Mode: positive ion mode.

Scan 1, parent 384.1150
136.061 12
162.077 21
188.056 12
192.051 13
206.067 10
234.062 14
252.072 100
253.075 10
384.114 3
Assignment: Level 2: S-N6-succinyladenosine | C14H17N5O8 | [M+H]+ | O=C(O)CC(Nc1ncnc2c1ncn2C1OC(CO)C(O)C1O)C(=O)O. Belongs to Nucleosides, nucleotides, and analogues / Purine nucleosides. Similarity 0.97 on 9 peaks. RT 0.7 min.
Peak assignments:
- 162.077 = C7H8N5+
- 188.056 = C8H6N5O+
- 192.051 = C7H6N5O2+
- 206.067 = C8H8N5O2+
- 252.072 = C9H10N5O4+ (piece *n1cnc2c(NC(CC(=O)O)C(=O)O)ncnc21)
- 384.114 = C14H18N5O8+ precursor

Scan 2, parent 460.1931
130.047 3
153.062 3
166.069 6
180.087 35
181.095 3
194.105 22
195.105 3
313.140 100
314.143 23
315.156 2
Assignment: 5-methyltetrahydrofolic acid, CN1c2c(nc(N)[nH]c2=O)NCC1CNc1ccc(C(=O)NC(CCC(=O)O)C(=O)O)cc1; C20H25N7O6, [M+H]+. No standard was run. Likely class: Pteridines and derivatives. RT 0.8 min.
Peak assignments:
- 166.069 = C5H12NO5+
- 180.087 = C7H10N5O+ (piece *C1CNc2nc(N)[nH]c(=O)c2N1C)
- 194.105 = C10H14N2O2+•
- 313.140 = C15H17N6O2+ (piece *C(=O)c1ccc(NCC2CNc3nc(N)[nH]c(=O)c3N2C)cc1)
Chance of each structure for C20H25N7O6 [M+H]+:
- 0.93 5-methyltetrahydrofolic acid, CN1c2c(nc(N)[nH]c2=O)NCC1CNc1ccc(C(=O)NC(CCC(=O)O)C(=O)O)cc1
- 0.07 none of these

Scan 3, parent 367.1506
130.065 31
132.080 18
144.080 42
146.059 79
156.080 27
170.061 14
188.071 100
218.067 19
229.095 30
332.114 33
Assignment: [M+H]+ of C17H22N2O7. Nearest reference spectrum 1-beta-D-Glucopyranosyl-L-tryptophan, C(N)(Cc1cn(C2OC(CO)C(O)C(O)C2O)c2ccccc12)C(=O)O; the fit is partial, so an isomer is as likely. Belongs to Nucleoside and nucleotide analogues. RT 0.8 min.
Peak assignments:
- 130.065 = C9H8N+
- 132.080 = C9H10N+
- 144.080 = C10H10N+
- 146.059 = C9H8NO+
- 156.080 = C11H10N+
- 188.071 = C11H10NO2+
- 218.067 = C11H10N2O3+•
- 229.095 = C13H13N2O2+

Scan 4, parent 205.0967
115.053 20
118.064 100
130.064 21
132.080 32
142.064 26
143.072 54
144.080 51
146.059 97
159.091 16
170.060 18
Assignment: [M+H]+ of Tryptophan (C11H12N2O2); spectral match. NC(Cc1c[nH]c2ccccc12)C(=O)O. (Indoles and derivatives). RT 0.9 min.
Peak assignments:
- 115.053 = C9H7+
- 118.064 = C8H8N+ (piece *c1c[nH]c2ccccc12)
- 130.064 = C9H8N+ indolylmethyl (quinolinium)
- 132.080 = C9H10N+ (piece *Cc1c[nH]c2ccccc12)
- 142.064 = C10H8N+
- 143.072 = C10H9N+•
- 144.080 = C10H10N+
- 146.059 = C9H8NO+
- 159.091 = C10H11N2+ tryptophan immonium
- 170.060 = C11H8NO+

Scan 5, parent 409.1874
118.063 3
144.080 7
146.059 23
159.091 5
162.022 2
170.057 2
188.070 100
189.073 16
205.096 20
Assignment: Composition C22H25N4O4+; not identified further. Likely class: Indoles and derivatives. RT 1.0 min.
Peak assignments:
- 144.080 = C10H10N+
- 146.059 = C9H8NO+
- 159.091 = C10H11N2+
- 188.070 = C11H10NO2+
- 205.096 = C11H13N2O2+
Chance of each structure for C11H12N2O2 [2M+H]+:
- 0.30 Tryptophan, NC(Cc1c[nH]c2ccccc12)C(=O)O
- 0.70 none of these

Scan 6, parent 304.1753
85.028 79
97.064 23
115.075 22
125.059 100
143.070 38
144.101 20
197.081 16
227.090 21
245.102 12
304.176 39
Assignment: Fragments are those of a acylcarnitine. Mass fits CAR 7:1;O2, C14H25NO6, as [M+H]+. RT 1.0 min.
Peak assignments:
- 85.028 = C4H5O2+
- 97.064 = C6H9O+
- 115.075 = C6H11O2+
- 125.059 = C7H9O2+
- 143.070 = C7H11O3+
- 144.101 = C7H14NO2+
- 227.090 = C11H15O5+
- 245.102 = C11H17O6+
- 304.176 = C14H26NO6+ precursor

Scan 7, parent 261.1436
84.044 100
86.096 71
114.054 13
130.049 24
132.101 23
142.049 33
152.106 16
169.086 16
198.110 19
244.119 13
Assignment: gamma-Glutamylleucine, CC(C)CC(NC(=O)CCC(N)C(=O)O)C(=O)O or a close isomer (C11H20N2O5, [M+H]+). Likely class: Carboxylic acids and derivatives. RT 1.1 min.
Peak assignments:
- 84.044 = C4H6NO+
- 86.096 = C5H12N+
- 114.054 = C5H8NO2+
- 130.049 = C5H8NO3+
- 132.101 = C6H14NO2+
- 142.049 = C6H8NO3+
- 152.106 = C9H14NO+
- 169.086 = C9H13O3+
Chance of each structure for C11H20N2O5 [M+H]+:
- 0.48 gamma-Glutamylleucine, CC(C)CC(NC(=O)CCC(N)C(=O)O)C(=O)O
- 0.05 gamma-Glu-Ile, CCC(C)C(NC(=O)CCC(N)C(=O)O)C(=O)O
- 0.04 CC(C)CC(NC(CCC(N)=O)C(=O)O)C(=O)O
- 0.03 Glu-Leu, CC(C)CC(NC(=O)C(N)CCC(=O)O)C(=O)O
- 0.40 none of these

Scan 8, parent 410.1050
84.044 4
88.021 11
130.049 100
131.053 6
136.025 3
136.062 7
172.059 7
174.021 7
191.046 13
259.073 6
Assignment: Ion C14H24N3O7S2+, likely [M+H]+ of C14H23N3O7S2; structure open. Likely class: Carboxylic acids and derivatives. RT 2.2 min.
Peak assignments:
- 88.021 = C3H6NS+
- 130.049 = C5H8NO3+
- 172.059 = C7H10NO4+
- 174.021 = C6H8NO3S+
- 259.073 = C10H15N2O4S+
Chance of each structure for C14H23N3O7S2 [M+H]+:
- 0.21 CSCSCC(NC(=O)CCC(NC(C)=O)C(=O)O)C(=O)NCC(=O)O (in silico)
- 0.08 CSCSCC(NC(=O)C(CCC(=O)O)NC(C)=O)C(=O)NCC(=O)O
- 0.71 none of these

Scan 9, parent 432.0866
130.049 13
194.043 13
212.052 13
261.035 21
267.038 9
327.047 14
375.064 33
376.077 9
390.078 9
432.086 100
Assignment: Ion C14H23N3NaO7S2+, likely [M+Na]+ of C14H23N3O7S2; structure open. RT 2.2 min.
Peak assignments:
- 130.049 = C5H8NO3+
- 327.047 = C13H15N2O4S2+
- 390.078 = C14H20N3O6S2+
- 432.086 = C14H23N3NaO7S2+ precursor
Chance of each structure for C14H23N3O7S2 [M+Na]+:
- 0.20 CCSSCC(NC(=O)CCC(NC(C)=O)C(=O)O)C(=O)NCC(=O)O (in silico)
- 0.80 none of these

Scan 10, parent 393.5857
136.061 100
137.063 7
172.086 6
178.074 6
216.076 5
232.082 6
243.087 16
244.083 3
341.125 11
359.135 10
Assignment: No confident match or formula. RT 2.4 min.

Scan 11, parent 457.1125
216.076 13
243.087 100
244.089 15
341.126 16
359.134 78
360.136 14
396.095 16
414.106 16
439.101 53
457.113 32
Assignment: Formula C17H21N4O9P, ion [M+H]+. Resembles flavin mononucleotide (Cc1cc2nc3c(=O)[nH]c(=O)nc-3n(CC(O)C(O)C(O)COP(=O)(O)O)c2cc1C) but not peak for peak; possibly an isomer. Compound class: Nucleosides, nucleotides, and analogues / Flavin nucleotides. RT 2.5 min.
Peak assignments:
- 243.087 = C12H11N4O2+
- 341.126 = C15H22N2O5P+
- 359.134 = C17H19N4O5+
- 396.095 = C16H19N3O7P+
- 414.106 = C16H21N3O8P+
- 439.101 = C17H20N4O8P+
- 457.113 = C17H22N4O9P+ precursor

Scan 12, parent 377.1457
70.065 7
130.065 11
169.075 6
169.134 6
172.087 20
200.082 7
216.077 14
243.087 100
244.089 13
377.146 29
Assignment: Riboflavin, Cc1cc2nc3c(=O)[nH]c(=O)nc-3n(CC(O)C(O)C(O)CO)c2cc1C; C17H20N4O6, [M+H]+. No standard was run. Likely class: Pteridines and derivatives. RT 2.8 min.
Peak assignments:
- 70.065 = C4H8N+
- 130.065 = C9H8N+
- 169.075 = C11H9N2+
- 169.134 = C9H17N2O+
- 172.087 = C10H10N3+
- 216.077 = C11H10N3O2+
- 243.087 = C12H11N4O2+ (piece *n1c2nc(=O)[nH]c(=O)c-2nc2cc(C)c(C)cc21)
- 377.146 = C17H21N4O6+ precursor
Chance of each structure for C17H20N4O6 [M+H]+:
- 0.90 Riboflavin, Cc1cc2nc3c(=O)[nH]c(=O)nc-3n(CC(O)C(O)C(O)CO)c2cc1C
- 0.10 none of these

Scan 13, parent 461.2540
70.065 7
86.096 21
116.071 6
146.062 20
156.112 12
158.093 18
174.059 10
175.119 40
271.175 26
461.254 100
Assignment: Ion C19H37N6O5S+, likely [M+H]+ of C19H36N6O5S; structure open. Likely class: Polypeptides. RT 2.9 min.
Peak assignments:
- 70.065 = C4H8N+
- 86.096 = C5H12N+
- 116.071 = C5H10NO2+
- 146.062 = C6H12NOS+
- 156.112 = C7H14N3O+
- 271.175 = C12H23N4O3+
- 461.254 = C19H37N6O5S+ precursor

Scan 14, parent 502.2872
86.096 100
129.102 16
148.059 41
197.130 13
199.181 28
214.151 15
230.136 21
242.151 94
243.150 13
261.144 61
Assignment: Ion C22H40N5O8+, likely [M+H]+ of C22H39N5O8; structure open. Likely class: Polypeptides. RT 3.0 min.
Peak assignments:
- 86.096 = C5H12N+
- 129.102 = C6H13N2O+
- 148.059 = C5H10NO4+
- 261.144 = C11H21N2O5+

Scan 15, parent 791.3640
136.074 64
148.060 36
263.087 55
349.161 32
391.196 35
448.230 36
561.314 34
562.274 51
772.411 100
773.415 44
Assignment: No confident match or formula. RT 3.1 min.

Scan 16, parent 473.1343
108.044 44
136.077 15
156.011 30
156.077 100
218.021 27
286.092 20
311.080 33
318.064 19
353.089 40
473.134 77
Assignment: Ion C18H25N4O9S+, likely [M+H]+ of C18H24N4O9S; structure open. Likely class: Benzene and substituted derivatives. RT 3.2 min.
Peak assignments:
- 108.044 = C6H6NO+
- 156.011 = C6H6NO2S+
- 156.077 = C6H10N3O2+
- 311.080 = C12H15N4O4S+
- 318.064 = C12H16NO7S+
- 473.134 = C18H25N4O9S+ precursor
Chance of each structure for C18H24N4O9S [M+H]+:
- 0.19 COc1cc(NS(=O)(=O)c2ccc(NC3OC(CO)C(O)C(O)C3O)cc2)nc(OC)n1 (in silico)
- 0.81 none of these

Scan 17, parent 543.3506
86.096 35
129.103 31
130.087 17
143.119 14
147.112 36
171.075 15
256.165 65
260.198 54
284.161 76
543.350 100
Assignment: Ion C25H47N6O7+, likely [M+H]+ of C25H46N6O7; structure open. Likely class: Polypeptides. RT 3.3 min.
Peak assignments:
- 86.096 = C5H12N+
- 129.103 = C6H13N2O+
- 130.087 = C6H12NO2+
- 147.112 = C6H15N2O2+
- 171.075 = C7H11N2O3+
- 256.165 = C12H22N3O3+
- 543.350 = C25H47N6O7+ precursor

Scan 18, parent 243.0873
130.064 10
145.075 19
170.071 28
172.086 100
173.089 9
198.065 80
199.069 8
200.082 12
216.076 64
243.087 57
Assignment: lumichrome, C12H10N4O2, [M+H]+, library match (level 2). SMILES c12cc(C)c(C)cc1nc1c(=O)[nH]c(=O)[nH]c1n2. (Organoheterocyclic compounds / Pteridines and derivatives). RT 3.5 min.
Peak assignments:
- 130.064 = C9H8N+
- 145.075 = C9H9N2+
- 170.071 = C10H8N3+
- 172.086 = C10H10N3+
- 198.065 = C11H8N3O+
- 216.076 = C11H10N3O2+
- 243.087 = C12H11N4O2+ precursor

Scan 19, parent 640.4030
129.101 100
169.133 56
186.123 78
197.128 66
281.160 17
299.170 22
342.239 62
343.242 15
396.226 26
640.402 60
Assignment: Ion C30H54N7O8+, likely [M+H]+ of C30H53N7O8; structure open. Likely class: Polypeptides. RT 3.5 min.
Peak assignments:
- 129.101 = C6H13N2O+
- 169.133 = C9H17N2O+
- 186.123 = C8H16N3O2+
- 197.128 = C10H17N2O2+
- 281.160 = C13H21N4O3+
- 342.239 = C18H28N7+
- 640.402 = C30H54N7O8+ precursor

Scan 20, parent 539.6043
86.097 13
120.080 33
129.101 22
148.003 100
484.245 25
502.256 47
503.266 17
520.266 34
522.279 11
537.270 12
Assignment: Unknown. RT 3.9 min.

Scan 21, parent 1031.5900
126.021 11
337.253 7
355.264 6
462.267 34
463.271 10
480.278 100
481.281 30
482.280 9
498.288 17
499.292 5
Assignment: Composition C52H91N2O14S2+; not identified further. Likely class: Steroids and steroid derivatives. RT 4.0 min.
Peak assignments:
- 126.021 = C2H8NO3S+
- 355.264 = C21H39O2S+
Chance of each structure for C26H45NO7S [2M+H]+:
- 0.30 taurohyocholic acid, CC(CCC(=O)NCCS(=O)(=O)O)C1CCC2C3C(O)C(O)C4CC(O)CCC4(C)C3CCC12C
- 0.70 none of these

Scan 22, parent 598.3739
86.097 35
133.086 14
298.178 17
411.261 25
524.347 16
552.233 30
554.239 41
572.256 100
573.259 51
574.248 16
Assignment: Not annotated. RT 4.1 min.

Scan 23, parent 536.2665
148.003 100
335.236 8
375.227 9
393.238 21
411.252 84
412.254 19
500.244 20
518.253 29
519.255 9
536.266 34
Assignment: Composition C26H43NNaO7S+; not identified further. Likely class: Steroids and steroid derivatives. RT 4.1 min.
Peak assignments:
- 411.252 = C21H40NaO4S+
- 518.253 = C26H41NNaO6S+
- 536.266 = C26H43NNaO7S+ precursor

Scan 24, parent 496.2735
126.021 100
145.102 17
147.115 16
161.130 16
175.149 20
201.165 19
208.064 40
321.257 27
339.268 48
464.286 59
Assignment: Composition C26H42NO6S+; not identified further. Likely class: Steroids and steroid derivatives. RT 4.2 min.
Peak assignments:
- 126.021 = C2H8NO3S+
- 147.115 = C11H15+
- 208.064 = C7H14NO4S+
- 321.257 = C24H33+
- 339.268 = C24H35O+
Chance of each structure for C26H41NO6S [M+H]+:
- 0.11 CC(=CCC(=O)NCCS(=O)(=O)O)C1CCC2C3C(O)CC4CC(=O)CCC4(C)C3CCC12C
- 0.03 CC(CCC(=O)NCCS(=O)(=O)O)C1CCC2C3CCC4CC(=O)CCC4(C)C3=CC(O)C12C (in silico)
- 0.86 none of these

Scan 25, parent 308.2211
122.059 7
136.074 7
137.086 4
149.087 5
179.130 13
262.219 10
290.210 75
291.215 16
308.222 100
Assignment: Ion C18H30NO3+, likely [M+H]+ of C18H29NO3; structure open. RT 4.2 min.
Peak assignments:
- 122.059 = C7H8NO+
- 136.074 = C8H10NO+
- 179.130 = C11H17NO+•
- 290.210 = C18H28NO2+
- 308.222 = C18H30NO3+ precursor
Chance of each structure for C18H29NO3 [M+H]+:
- 0.06 1-hydroxy-12-(5-hydroxy-6-methylpyridin-2-yl)dodecan-6-one, Cc1nc(CCCCCCC(=O)CCCCCO)ccc1O
- 0.04 12-(4-hydroxyanilino)dodecanoic acid, O=C(O)CCCCCCCCCCCNc1ccc(O)cc1
- 0.03 O=C(O)CC1(CN2CC3(CCCCC3)CC2=O)CCCCC1
- 0.87 none of these

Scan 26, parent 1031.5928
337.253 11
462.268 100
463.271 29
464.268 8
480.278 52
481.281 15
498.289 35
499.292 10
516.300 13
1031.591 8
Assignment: Composition C52H91N2O14S2+; not identified further. Likely class: Steroids and steroid derivatives. RT 4.4 min.
Peak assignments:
- 337.253 = C24H33O+
- 1031.591 = C52H91N2O14S2+ precursor

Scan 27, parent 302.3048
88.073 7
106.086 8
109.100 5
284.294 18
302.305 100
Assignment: Ion C18H40NO2+, likely [M+H]+ of C18H39NO2; structure open. RT 5.9 min.
Peak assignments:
- 106.086 = C4H12NO2+
- 109.100 = C8H13+
- 284.294 = C18H38NO+
- 302.305 = C18H40NO2+ precursor
Chance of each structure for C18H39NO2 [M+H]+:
- 0.35 2,2'-(Tetradecylimino)diethanol, CCCCCCCCCCCCCCN(CCO)CCO
- 0.65 none of these

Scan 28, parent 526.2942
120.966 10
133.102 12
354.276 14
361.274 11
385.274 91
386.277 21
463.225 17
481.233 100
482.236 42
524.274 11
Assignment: Level 3: LPE 22:6 | C27H44NO7P | [M+H]+. RT 6.3 min.
Peak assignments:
- 361.274 = C23H37O3+
- 385.274 = C25H37O3+
- 481.233 = C25H38O7P+

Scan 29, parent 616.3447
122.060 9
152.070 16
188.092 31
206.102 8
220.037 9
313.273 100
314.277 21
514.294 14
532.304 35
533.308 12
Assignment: Ion C27H55NO12P+, likely [M+H]+ of C27H54NO12P; structure open. Likely class: Glycerophospholipids. RT 6.3 min.
Peak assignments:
- 122.060 = C7H8NO+
- 152.070 = C8H10NO2+
- 206.102 = C8H16NO5+
- 220.037 = C7H11NO5P+
- 313.273 = C19H37O3+
Chance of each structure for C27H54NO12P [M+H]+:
- 0.41 CCCCCCCCCCCCCCCC(=O)OCC(O)COP(=O)(O)OCCNCC1(O)OCC(O)C(O)C1O
- 0.13 CCCCCCCCCCCCCCCC(=O)OC(CO)COP(=O)(O)OCCNCC1(O)OCC(O)C(O)C1O
- 0.46 none of these

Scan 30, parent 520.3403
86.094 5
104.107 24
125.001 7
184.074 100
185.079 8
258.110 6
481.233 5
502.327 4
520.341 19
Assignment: Level 3: LPC 18:2 | C26H50NO7P | [M+H]+. RT 6.3 min.
Peak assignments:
- 104.107 = C5H14NO+
- 502.327 = C26H49NO6P+
- 520.341 = C26H51NO7P+ precursor

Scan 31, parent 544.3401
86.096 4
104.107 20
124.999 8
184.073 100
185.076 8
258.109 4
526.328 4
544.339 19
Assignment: [M+H]+ of LPC 20:4, C28H50NO7P (rule-based lipid annotation). The chain is known only by its carbons and double bonds. RT 6.3 min.
Peak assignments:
- 104.107 = C5H14NO+
- 124.999 = C2H6O4P+
- 184.073 = C5H15NO4P+
- 544.339 = C28H51NO7P+ precursor

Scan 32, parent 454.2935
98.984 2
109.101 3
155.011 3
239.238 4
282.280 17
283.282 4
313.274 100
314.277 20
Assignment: Lipid: LPE 16:0 (C21H44NO7P, [M+H]+). RT 6.5 min.
Peak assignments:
- 313.274 = C19H37O3+

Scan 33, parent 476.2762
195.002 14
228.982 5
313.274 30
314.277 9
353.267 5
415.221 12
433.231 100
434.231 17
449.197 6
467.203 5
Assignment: C21H44NO7P, [M+Na]+: LPE 16:0 or an isomer (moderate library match). Class: lysophosphatidylethanolamine. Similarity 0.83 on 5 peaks. RT 6.5 min.
Peak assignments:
- 195.002 = C3H9NaO6P+
- 415.221 = C19H37NaO6P+
- 433.231 = C19H39NaO7P+

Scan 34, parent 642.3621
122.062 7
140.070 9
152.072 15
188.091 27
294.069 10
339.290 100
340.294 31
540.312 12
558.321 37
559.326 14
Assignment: Unknown. RT 6.5 min.

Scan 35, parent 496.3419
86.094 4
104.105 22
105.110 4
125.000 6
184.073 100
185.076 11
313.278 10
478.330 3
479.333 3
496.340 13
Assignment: Level 3: LPC 16:0 | C24H50NO7P | [M+H]+. RT 6.5 min.
Peak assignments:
- 125.000 = C2H6O4P+
- 184.073 = C5H15NO4P+
- 496.340 = C24H51NO7P+ precursor

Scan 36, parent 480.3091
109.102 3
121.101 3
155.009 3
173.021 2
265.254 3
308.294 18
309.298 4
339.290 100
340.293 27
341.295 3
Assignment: LPE 18:1, C23H46NO7P, [M+H]+; lysophosphatidylethanolamine by its class-specific fragments. RT 6.6 min.
Peak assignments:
- 308.294 = C20H38NO+
- 339.290 = C21H39O3+

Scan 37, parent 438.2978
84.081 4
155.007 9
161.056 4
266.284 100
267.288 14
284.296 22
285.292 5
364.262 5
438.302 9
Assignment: [M+H]+ of LPE O-16:1, C21H44NO6P; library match, given at the level the spectrum supports. The chain is known only by its carbons and double bonds. Belongs to ether lysophosphatidylethanolamine. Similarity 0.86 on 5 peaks. RT 6.6 min.
Peak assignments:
- 84.081 = C5H10N+
- 266.284 = C18H36N+

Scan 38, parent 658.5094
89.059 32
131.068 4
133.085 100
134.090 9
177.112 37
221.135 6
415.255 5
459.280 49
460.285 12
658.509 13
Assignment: Ion C33H72NO11+, likely [M+NH4]+ of C33H68O11; structure open. Likely class: Organooxygen compounds. RT 7.6 min.
Peak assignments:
- 89.059 = C4H9O2+
- 133.085 = C6H13O3+
- 177.112 = C8H17O4+
- 459.280 = C20H43O11+
- 658.509 = C33H72NO11+ precursor
Chance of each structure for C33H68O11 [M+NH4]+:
- 0.13 CCCCCCCCCCCC(C)OCCOCCOCCOCCOCCOCCOCCOCCOCCOCCO
- 0.11 C13-Alcohol-10-ethoxylate, CCCCCCCCCCCCCOCCOCCOCCOCCOCCOCCOCCOCCOCCOCCO
- 0.76 none of these

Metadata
Sample origin: Mus musculus
Instrument: impact
Method: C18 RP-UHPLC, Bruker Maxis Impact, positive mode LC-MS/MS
